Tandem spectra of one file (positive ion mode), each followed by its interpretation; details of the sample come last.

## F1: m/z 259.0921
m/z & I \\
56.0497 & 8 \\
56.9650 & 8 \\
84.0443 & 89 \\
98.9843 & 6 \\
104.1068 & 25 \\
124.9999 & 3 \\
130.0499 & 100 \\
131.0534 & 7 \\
The ion is C10H15N2O6+. Class: Carboxylic acids and derivatives. Estimated probability 1.00. Elutes at 81 s.
Assigned peaks: 56.0497: C3H6N+; 84.0443: C4H6NO+; 130.0499: C5H8NO3+

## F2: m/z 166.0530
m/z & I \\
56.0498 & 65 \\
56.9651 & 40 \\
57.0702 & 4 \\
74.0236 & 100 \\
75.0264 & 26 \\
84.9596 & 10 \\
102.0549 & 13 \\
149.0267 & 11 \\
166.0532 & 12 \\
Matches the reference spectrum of Methionine sulfoxide. Formula C5H11NO3S, ion [M+H]+, structure CS(=O)CCC(N)C(=O)O. A positional isomer or stereoisomer could give the same spectrum. Class: Organic acids and derivatives / Carboxylic acids and derivatives. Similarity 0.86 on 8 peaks. Elutes at 82 s.
Assigned peaks: 56.0498: C3H6N+; 74.0236: C2H4NO2+ (C3H8OS lost); 102.0549: C4H8NO2+ (*CCC(N)C(=O)O); 149.0267: C5H9O3S+ (NH3 lost); 166.0532: C5H12NO3S+ (precursor)

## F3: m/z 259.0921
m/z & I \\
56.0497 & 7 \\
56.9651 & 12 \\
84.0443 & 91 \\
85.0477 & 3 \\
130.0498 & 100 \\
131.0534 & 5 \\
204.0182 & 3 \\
The ion is C10H15N2O6+. Class: Carboxylic acids and derivatives. Estimated probability 1.00. Elutes at 104 s.
Assigned peaks: 56.0497: C3H6N+; 84.0443: C4H6NO+; 130.0498: C5H8NO3+

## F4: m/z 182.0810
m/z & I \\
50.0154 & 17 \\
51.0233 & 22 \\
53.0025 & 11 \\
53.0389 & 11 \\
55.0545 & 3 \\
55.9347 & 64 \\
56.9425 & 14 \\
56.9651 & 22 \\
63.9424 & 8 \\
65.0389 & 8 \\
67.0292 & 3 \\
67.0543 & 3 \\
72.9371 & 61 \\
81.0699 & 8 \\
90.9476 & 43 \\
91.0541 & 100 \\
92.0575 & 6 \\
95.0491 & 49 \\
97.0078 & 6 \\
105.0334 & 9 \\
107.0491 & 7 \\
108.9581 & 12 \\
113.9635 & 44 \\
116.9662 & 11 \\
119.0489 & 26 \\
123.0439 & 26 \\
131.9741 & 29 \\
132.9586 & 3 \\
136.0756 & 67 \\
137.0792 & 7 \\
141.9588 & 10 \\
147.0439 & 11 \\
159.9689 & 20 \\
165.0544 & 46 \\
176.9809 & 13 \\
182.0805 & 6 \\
The ion is C9H12NO3+. Estimated probability 1.00. Elutes at 108 s.
Possible structures for C9H11NO3 [M+H]+ (probability): Tyrosine, NC(Cc1ccc(O)cc1)C(=O)O (23%); o-Tyrosine, NC(Cc1ccccc1O)C(=O)O (5%); 3-Hydroxyphenylalanine, NC(Cc1cccc(O)c1)C(=O)O (5%); something else (67%)
Assigned peaks: 50.0154: C4H2+•; 51.0233: C4H3+; 53.0025: C3HO+; 53.0389: C4H5+; 65.0389: C5H5+; 81.0699: C6H9+; 91.0541: C7H7+ (C2H5NO3 lost); 95.0491: C6H7O+ (C3H5NO2 lost); 105.0334: C7H5O+ (C2H7NO2 lost); 107.0491: C7H7O+ (C2H5NO2 lost); 119.0489: C8H7O+ (CH5NO2 lost); 123.0439: C7H7O2+ (C2H5NO lost); 136.0756: C8H10NO+ (CH2O2 lost); 147.0439: C9H7O2+ (H2O + NH3 lost); 165.0544: C9H9O3+ (NH3 lost); 182.0805: C9H12NO3+ (precursor)

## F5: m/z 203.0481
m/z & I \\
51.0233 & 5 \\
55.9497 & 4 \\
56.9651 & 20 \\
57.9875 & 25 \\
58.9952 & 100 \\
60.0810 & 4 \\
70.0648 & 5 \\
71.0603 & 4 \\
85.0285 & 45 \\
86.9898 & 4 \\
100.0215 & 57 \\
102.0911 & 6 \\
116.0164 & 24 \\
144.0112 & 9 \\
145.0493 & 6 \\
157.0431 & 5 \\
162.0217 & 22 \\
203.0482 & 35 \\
The ion is C7H11N2O3S+. Class: Carboxylic acids and derivatives. Estimated probability 0.99. Elutes at 109 s.
Assigned peaks: 51.0233: C4H3+; 58.9952: C2H3S+; 70.0648: C4H8N+; 85.0285: C4H5O2+; 86.9898: C3H3OS+; 100.0215: C4H6NS+; 116.0164: C4H6NOS+ (C3H5NO2 lost); 144.0112: C5H6NO2S+ (C2H5NO lost); 157.0431: C6H9N2OS+ (CH2O2 lost); 162.0217: C5H8NO3S+ (C2H3N lost); 203.0482: C7H11N2O3S+ (precursor)

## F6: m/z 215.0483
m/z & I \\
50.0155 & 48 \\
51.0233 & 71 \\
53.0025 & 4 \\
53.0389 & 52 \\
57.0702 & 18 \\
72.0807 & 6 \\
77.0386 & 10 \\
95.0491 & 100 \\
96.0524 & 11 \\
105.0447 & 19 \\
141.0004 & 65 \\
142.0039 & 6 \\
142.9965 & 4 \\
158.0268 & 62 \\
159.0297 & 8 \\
C8H11N2O3S+; most likely C8H10N2O3S as [M+H]+. No structure assigned. Class: Benzene and substituted derivatives. Estimated probability 1.00. Elutes at 153 s.
Possible structures for C8H10N2O3S [M+H]+ (probability): 1-(benzenesulfonyl)-3-methylurea, CNC(=O)NS(=O)(=O)c1ccccc1 (48%); something else (52%)
Assigned peaks: 50.0155: C4H2+•; 51.0233: C4H3+; 53.0389: C4H5+; 57.0702: C4H9+; 77.0386: C6H5+; 95.0491: C6H7O+; 105.0447: C6H5N2+; 141.0004: C6H5O2S+ (C2H6N2O lost); 158.0268: C6H8NO2S+ (C2H3NO lost)

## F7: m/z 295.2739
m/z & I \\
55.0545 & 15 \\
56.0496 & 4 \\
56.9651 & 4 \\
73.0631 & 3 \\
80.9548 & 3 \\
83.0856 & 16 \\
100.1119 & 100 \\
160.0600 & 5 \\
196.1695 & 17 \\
The ion is C18H35N2O+. Estimated probability 0.98. Elutes at 171 s.
Assigned peaks: 55.0545: C4H7+; 83.0856: C6H11+; 100.1119: C6H14N+; 196.1695: C12H22NO+ (C6H13N lost)

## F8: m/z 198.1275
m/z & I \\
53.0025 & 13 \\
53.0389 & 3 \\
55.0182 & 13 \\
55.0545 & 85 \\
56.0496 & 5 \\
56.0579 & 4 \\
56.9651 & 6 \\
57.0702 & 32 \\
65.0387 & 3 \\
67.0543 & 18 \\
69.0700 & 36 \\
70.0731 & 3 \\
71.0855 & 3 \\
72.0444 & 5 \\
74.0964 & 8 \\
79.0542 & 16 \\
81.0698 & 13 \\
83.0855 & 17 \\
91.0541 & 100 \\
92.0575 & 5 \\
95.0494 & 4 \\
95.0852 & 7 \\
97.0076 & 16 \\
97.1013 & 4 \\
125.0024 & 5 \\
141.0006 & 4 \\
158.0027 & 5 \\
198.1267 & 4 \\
The ion is C14H16N+. Estimated probability 1.00. Elutes at 392 s.
Assigned peaks: 55.0545: C4H7+; 56.0496: C3H6N+; 57.0702: C4H9+; 67.0543: C5H7+; 69.0700: C5H9+; 79.0542: C6H7+; 81.0698: C6H9+; 83.0855: C6H11+; 91.0541: C7H7+; 95.0852: C7H11+; 198.1267: C14H16N+ (precursor)

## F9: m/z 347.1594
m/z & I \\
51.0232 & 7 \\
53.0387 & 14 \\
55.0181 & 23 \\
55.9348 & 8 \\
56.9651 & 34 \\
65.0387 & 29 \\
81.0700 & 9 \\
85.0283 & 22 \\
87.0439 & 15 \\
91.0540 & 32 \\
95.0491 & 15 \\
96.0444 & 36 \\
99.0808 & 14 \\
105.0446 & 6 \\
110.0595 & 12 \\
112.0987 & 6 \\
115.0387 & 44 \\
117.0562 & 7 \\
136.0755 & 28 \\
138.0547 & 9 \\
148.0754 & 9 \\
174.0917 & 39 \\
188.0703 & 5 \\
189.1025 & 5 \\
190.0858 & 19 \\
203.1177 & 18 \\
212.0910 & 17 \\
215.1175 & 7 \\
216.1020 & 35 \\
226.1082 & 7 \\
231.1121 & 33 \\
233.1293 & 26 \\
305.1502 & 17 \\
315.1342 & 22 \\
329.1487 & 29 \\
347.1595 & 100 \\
C18H23N2O5+; most likely C18H22N2O5 as [M+H]+. No structure assigned. Estimated probability 0.79. Elutes at 515 s.
Assigned peaks: 51.0232: C4H3+; 53.0387: C4H5+; 55.0181: C3H3O+; 65.0387: C5H5+; 81.0700: C6H9+; 85.0283: C4H5O2+; 87.0439: C4H7O2+; 91.0540: C7H7+; 95.0491: C6H7O+; 96.0444: C5H6NO+; 99.0808: C6H11O+; 105.0446: C6H5N2+; 110.0595: C6H8NO+; 115.0387: C5H7O3+; 117.0562: C8H7N+•; 136.0755: C8H10NO+; 138.0547: C7H8NO2+; 148.0754: C9H10NO+; 174.0917: C11H12NO+; 188.0703: C11H10NO2+; 189.1025: C11H13N2O+; 190.0858: C11H12NO2+; 203.1177: C12H15N2O+; 212.0910: C10H14NO4+; 215.1175: C13H15N2O+; 216.1020: C13H14NO2+; 226.1082: C11H16NO4+; 231.1121: C13H15N2O2+; 233.1293: C13H17N2O2+; 305.1502: C16H21N2O4+ (C2H2O lost); 315.1342: C17H19N2O4+ (CH4O lost); 329.1487: C18H21N2O4+ (H2O lost); 347.1595: C18H23N2O5+ (precursor)

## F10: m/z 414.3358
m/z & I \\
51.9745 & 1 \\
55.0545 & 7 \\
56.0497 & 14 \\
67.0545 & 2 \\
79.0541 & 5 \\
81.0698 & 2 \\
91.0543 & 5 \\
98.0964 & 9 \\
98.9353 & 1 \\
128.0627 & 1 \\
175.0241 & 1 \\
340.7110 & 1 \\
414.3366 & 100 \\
C27H44NO2+; most likely C27H43NO2 as [M+H]+. No structure assigned. Estimated probability 0.92. Elutes at 529 s.
Possible structures for C27H43NO2 [M+H]+ (probability): Ebeiedinone, CC1CCC2C(C)C3CCC4C(CC5C4CC(=O)C4CC(O)CCC45C)C3CN2C1 (47%); Isorubijervine, CC1CCC2C(C)C3C(CC4C5CC=C6CC(O)CCC6(C)C5CCC43CO)N2C1 (9%); Etioline, CC1CCC(C(C)C2C(O)CC3C4CC=C5CC(O)CCC5(C)C4CCC32C)=NC1 (4%); something else (40%)
Assigned peaks: 55.0545: C4H7+; 56.0497: C3H6N+; 67.0545: C5H7+; 79.0541: C6H7+; 81.0698: C6H9+; 91.0543: C7H7+; 98.0964: C6H12N+; 414.3366: C27H44NO2+ (precursor)

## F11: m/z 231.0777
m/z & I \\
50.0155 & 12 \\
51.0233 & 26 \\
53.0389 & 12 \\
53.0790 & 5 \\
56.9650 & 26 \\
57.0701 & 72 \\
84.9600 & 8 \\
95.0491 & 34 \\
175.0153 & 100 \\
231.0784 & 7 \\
C10H16O4P+; most likely C10H15O4P as [M+H]+. No structure assigned. Class: Organic phosphoric acids and derivatives. Estimated probability 0.97. Elutes at 541 s.
Possible structures for C10H15O4P [M+H]+ (probability): (4-tert-butylphenyl) dihydrogen phosphate, CC(C)(C)c1ccc(OP(=O)(O)O)cc1 (7%); (2-tert-butylphenyl) dihydrogen phosphate, CC(C)(C)c1ccccc1OP(=O)(O)O (4%); something else (89%)
Assigned peaks: 50.0155: C4H2+•; 51.0233: C4H3+; 53.0389: C4H5+; 57.0701: C4H9+; 95.0491: C6H7O+; 175.0153: C6H8O4P+ (C4H8 lost); 231.0784: C10H16O4P+ (precursor)

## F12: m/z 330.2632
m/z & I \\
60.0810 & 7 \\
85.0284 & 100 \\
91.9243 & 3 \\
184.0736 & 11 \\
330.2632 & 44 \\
acylcarnitine; CAR 11:0; C18H35NO4; [M+H]+. Elutes at 626 s.
Assigned peaks: 60.0810: C3H10N+; 85.0284: C4H5O2+; 330.2632: C18H36NO4+ (precursor)

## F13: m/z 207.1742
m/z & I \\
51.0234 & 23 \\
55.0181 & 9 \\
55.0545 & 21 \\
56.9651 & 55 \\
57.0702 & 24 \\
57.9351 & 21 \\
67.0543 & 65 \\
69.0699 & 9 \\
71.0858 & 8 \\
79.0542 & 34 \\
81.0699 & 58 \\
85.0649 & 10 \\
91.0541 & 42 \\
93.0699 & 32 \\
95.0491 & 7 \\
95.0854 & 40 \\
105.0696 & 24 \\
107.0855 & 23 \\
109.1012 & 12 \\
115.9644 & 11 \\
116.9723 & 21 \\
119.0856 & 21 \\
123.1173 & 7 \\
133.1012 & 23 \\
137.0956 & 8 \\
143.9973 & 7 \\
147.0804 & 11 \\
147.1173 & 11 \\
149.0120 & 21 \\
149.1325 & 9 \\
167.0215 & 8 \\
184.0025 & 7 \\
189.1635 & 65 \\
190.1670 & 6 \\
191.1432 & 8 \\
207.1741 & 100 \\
C14H23O+; most likely C14H22O as [M+H]+. No structure assigned. Estimated probability 0.89. Elutes at 787 s.
Assigned peaks: 51.0234: C4H3+; 55.0181: C3H3O+; 55.0545: C4H7+; 57.0702: C4H9+; 67.0543: C5H7+; 69.0699: C5H9+; 71.0858: C5H11+; 79.0542: C6H7+; 81.0699: C6H9+; 85.0649: C5H9O+; 91.0541: C7H7+; 93.0699: C7H9+; 95.0491: C6H7O+; 95.0854: C7H11+; 105.0696: C8H9+; 107.0855: C8H11+; 109.1012: C8H13+ (C6H10O lost); 119.0856: C9H11+ (C5H12O lost); 123.1173: C9H15+ (C5H8O lost); 133.1012: C10H13+ (C4H10O lost); 137.0956: C9H13O+ (C5H10 lost); 147.1173: C11H15+ (C3H8O lost); 149.1325: C11H17+ (C3H6O lost); 189.1635: C14H21+ (H2O lost); 191.1432: C13H19O+ (CH4 lost); 207.1741: C14H23O+ (precursor)

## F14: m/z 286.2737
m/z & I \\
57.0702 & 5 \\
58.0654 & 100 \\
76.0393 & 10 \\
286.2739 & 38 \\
C17H36NO2+; most likely C17H35NO2 as [M+H]+. No structure assigned. Estimated probability 0.96. Elutes at 793 s.
Possible structures for C17H35NO2 [M+H]+ (probability): dodecyl 3-(dimethylamino)propanoate, CCCCCCCCCCCCOC(=O)CCN(C)C (10%); something else (90%)
Assigned peaks: 57.0702: C4H9+; 58.0654: C3H8N+; 76.0393: C2H6NO2+; 286.2739: C17H36NO2+ (precursor)

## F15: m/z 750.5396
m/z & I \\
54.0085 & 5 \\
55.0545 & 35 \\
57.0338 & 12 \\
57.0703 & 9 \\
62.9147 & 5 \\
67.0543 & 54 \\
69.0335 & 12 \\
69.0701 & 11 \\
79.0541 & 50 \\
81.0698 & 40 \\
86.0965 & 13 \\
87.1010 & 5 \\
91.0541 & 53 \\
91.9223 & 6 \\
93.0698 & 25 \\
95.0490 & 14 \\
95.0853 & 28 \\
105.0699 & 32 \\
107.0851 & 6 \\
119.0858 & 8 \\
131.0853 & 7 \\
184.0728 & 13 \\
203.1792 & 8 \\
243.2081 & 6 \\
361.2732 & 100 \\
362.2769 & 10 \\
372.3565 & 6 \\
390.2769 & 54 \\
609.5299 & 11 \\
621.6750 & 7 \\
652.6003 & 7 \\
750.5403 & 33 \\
The ion is C43H77NO7P+. Class: Glycerophospholipids. Estimated probability 0.96. Elutes at 811 s.
Assigned peaks: 55.0545: C4H7+; 57.0338: C3H5O+; 57.0703: C4H9+; 67.0543: C5H7+; 69.0335: C4H5O+; 69.0701: C5H9+; 79.0541: C6H7+; 81.0698: C6H9+; 86.0965: C5H12N+; 91.0541: C7H7+; 93.0698: C7H9+; 95.0490: C6H7O+; 95.0853: C7H11+; 105.0699: C8H9+; 107.0851: C8H11+; 119.0858: C9H11+; 131.0853: C10H11+; 184.0728: C5H15NO4P+; 203.1792: C15H23+; 361.2732: C23H37O3+; 390.2769: C20H41NO4P+; 750.5403: C43H77NO7P+ (precursor)

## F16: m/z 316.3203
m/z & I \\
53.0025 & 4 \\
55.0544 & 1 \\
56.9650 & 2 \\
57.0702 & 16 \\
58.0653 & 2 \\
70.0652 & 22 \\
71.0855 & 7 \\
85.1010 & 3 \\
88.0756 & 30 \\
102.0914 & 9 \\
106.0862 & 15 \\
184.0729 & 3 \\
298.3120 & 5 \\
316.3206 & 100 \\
Level 3: related to the [M+H]+ ion of Lauryldiethanolamine, CCCCCCCCCCCCN(CCO)CCO, with +C3H6 (+42.0470 Da). Ion C19H42NO2+, neutral C19H41NO2. Likely change: C3H6 more (longer chain). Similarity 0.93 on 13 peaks. Elutes at 822 s.
Assigned peaks: 55.0544: C4H7+; 57.0702: C4H9+; 58.0653: C3H8N+; 70.0652: C4H8N+; 71.0855: C5H11+; 85.1010: C6H13+; 88.0756: C4H10NO+; 102.0914: C5H12NO+; 106.0862: C4H12NO2+; 316.3206: C19H42NO2+ (precursor)

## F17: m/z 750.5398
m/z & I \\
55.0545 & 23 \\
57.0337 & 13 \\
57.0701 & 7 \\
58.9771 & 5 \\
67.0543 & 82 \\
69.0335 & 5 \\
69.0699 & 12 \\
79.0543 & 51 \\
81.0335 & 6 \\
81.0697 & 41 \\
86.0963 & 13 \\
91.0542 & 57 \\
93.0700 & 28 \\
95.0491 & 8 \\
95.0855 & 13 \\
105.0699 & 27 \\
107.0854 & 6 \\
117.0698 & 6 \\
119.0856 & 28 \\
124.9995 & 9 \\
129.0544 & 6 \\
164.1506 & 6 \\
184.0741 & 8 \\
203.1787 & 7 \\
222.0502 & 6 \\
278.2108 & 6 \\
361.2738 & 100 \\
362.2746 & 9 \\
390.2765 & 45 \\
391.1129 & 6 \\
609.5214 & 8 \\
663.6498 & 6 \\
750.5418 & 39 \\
The ion is C43H77NO7P+. Class: Glycerophospholipids. Estimated probability 0.96. Elutes at 834 s.
Assigned peaks: 55.0545: C4H7+; 57.0337: C3H5O+; 57.0701: C4H9+; 67.0543: C5H7+; 69.0335: C4H5O+; 69.0699: C5H9+; 79.0543: C6H7+; 81.0335: C5H5O+; 81.0697: C6H9+; 86.0963: C5H12N+; 91.0542: C7H7+; 93.0700: C7H9+; 95.0491: C6H7O+; 95.0855: C7H11+; 105.0699: C8H9+; 107.0854: C8H11+; 117.0698: C9H9+; 119.0856: C9H11+; 124.9995: C2H6O4P+; 129.0544: C6H9O3+; 184.0741: C5H15NO4P+; 203.1787: C15H23+; 278.2108: C17H28NO2+; 361.2738: C23H37O3+; 390.2765: C20H41NO4P+; 750.5418: C43H77NO7P+ (precursor)

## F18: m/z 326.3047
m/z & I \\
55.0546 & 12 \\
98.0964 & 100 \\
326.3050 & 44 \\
C20H40NO2+; most likely C20H39NO2 as [M+H]+. No structure assigned. Estimated probability 0.99. Elutes at 848 s.
Possible structures for C20H39NO2 [M+H]+ (probability): dodecyl 3-piperidin-1-ylpropanoate, CCCCCCCCCCCCOC(=O)CCN1CCCCC1 (45%); something else (55%)
Assigned peaks: 55.0546: C4H7+; 98.0964: C6H12N+; 326.3050: C20H40NO2+ (precursor)

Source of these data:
Organism or sample type: Homo sapiens
Mass spectrometer: Q Exactive
Clinical group: first episode psychosis
Material: plasma
Title: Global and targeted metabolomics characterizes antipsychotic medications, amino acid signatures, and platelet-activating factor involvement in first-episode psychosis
